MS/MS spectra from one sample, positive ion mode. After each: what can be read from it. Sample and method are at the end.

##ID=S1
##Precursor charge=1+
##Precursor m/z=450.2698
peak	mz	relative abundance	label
1	415.232	41	C21H35O8+ loss of H2O + NH3
2	397.222	15	C21H33O7+ loss of 2 H2O + NH3
3	246.142	8
4	245.138	100	C12H21O5+
5	228.131	6
6	227.128	72	C12H19O4+
7	189.112	51	C9H17O4+
8	171.101	11	C9H15O3+
9	125.096	38	C8H13O+
10	97.101	18	C7H13+
$$$$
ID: Ion formula probably C21H40NO9+. It comes off at 4.8 min.

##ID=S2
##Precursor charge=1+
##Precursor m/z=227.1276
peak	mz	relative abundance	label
1	227.128	100	C12H19O4+ (precursor)
2	189.112	22	C9H17O4+ loss of C3H2
3	177.055	9
4	167.070	22	C9H11O3+ loss of C3H8O
5	125.096	31	C8H13O+
6	109.101	8	C8H13+
7	107.085	9	C8H11+
8	97.101	22	C7H13+
9	83.086	6	C6H11+
10	67.054	9	C5H7+
$$$$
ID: Composition C12H19O4+; not identified further. May be an in-source fragment. It comes off at 4.8 min.

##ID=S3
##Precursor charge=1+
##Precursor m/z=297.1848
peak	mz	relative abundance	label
1	297.185	100	C20H25O2+ (precursor)
2	282.161	14	C19H22O2+•
3	256.263	4
4	251.179	19	C19H23+ loss of CH2O2
5	236.156	11	C18H20+•
6	209.133	5	C16H17+ loss of C4H8O2
7	195.117	10	C15H15+
8	145.101	36	C11H13+
9	107.085	4	C8H11+
10	93.070	4	C7H9+
$$$$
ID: Composition C20H25O2+; not identified further. Likely class: Prenol lipids. It comes off at 4.8 min.

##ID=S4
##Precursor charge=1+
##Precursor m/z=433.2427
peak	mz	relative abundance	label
1	415.233	38	C21H35O8+ loss of H2O
2	397.222	17	C21H33O7+ loss of 2 H2O
3	245.138	100	C12H21O5+
4	227.128	94	C12H19O4+
5	189.112	77	C9H17O4+
6	171.101	12	C9H15O3+
7	125.096	68	C8H13O+
8	107.086	12	C8H11+
9	97.101	38	C7H13+
10	83.085	11	C6H11+
$$$$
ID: Ion formula probably C21H37O9+. It comes off at 4.8 min.

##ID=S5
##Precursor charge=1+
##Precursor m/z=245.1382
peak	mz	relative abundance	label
1	245.138	100	C12H21O5+ (precursor)
2	189.112	88	C9H17O4+ loss of C3H4O
3	171.101	12	C9H15O3+ loss of C3H6O2
4	125.096	84	C8H13O+
5	107.085	15	C8H11+
6	97.101	60	C7H13+
7	83.085	18	C6H11+
8	67.054	9	C5H7+
9	57.034	12	C3H5O+
10	55.055	11	C4H7+
$$$$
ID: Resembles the [M+H]+ spectrum of Diethyl 2-methyl-3-oxosuccinate (CCOC(=O)C(=O)C(C)C(=O)OCC, m/z 203.0914); the precursor differs by +C3H6. So [M+H]+ of C12H20O5. The formula is firmer than the structure. Co-elutes with S1, which gives this ion as a fragment: possibly formed in the source. It comes off at 4.8 min.

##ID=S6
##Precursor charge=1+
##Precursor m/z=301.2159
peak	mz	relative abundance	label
1	301.216	100	C20H29O2+ (precursor)
2	279.118	20
3	261.108	26
4	255.211	38	C19H27+ loss of CH2O2
5	241.086	34
6	213.091	25
7	181.065	25
8	173.132	34	C13H17+
9	133.101	26	C10H13+
10	109.101	22	C8H13+
$$$$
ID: Composition C20H29O2+; not identified further. Likely class: Prenol lipids. It comes off at 4.7 min.

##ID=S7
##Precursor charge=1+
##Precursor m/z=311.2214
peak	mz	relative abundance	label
1	311.221	23	C18H31O4+ (precursor)
2	293.211	100	C18H29O3+ loss of H2O
3	275.200	30	C18H27O2+ loss of 2 H2O
4	151.112	20	C10H15O+
5	139.112	24
6	125.096	22	C8H13O+
7	109.101	22	C8H13+
8	99.080	31	C6H11O+
9	95.086	20	C7H11+
10	71.086	27	C5H11+
$$$$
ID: Level 3: related to FA 18:2;O, with +O -H2 (+13.9793 Da). Formula C18H30O4, [M+H]+. The link is tentative. It comes off at 4.9 min.

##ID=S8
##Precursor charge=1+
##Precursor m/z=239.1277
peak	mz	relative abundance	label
1	239.125	12	C13H19O4+ (precursor)
2	198.185	5
3	164.079	6
4	163.075	100	C10H11O2+ loss of C3H8O2
5	153.091	6	C9H13O2+ loss of C4H6O2
6	133.086	7	C6H13O3+
7	105.033	82	C7H5O+
8	95.049	5	C6H7O+
9	89.060	17	C4H9O2+
10	59.049	51	C3H7O+
$$$$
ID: C13H19O4+; most likely C13H18O4 as [M+H]+. No structure assigned. Likely class: Benzene and substituted derivatives. It comes off at 4.8 min.
Ranked candidates for C13H18O4 [M+H]+: 1-(2-hydroxypropoxy)propan-2-yl benzoate, CC(O)COCC(C)OC(=O)c1ccccc1, p=0.10; not listed, p=0.90

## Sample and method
Source given for the study: built environment
Instrument: Q Exactive
Sample: setting: office building; extract: 50% ethanol; method: C18 positive ESI Q Exactive Plus; material: plastic surface swab; surface location: cafe counter
Dataset: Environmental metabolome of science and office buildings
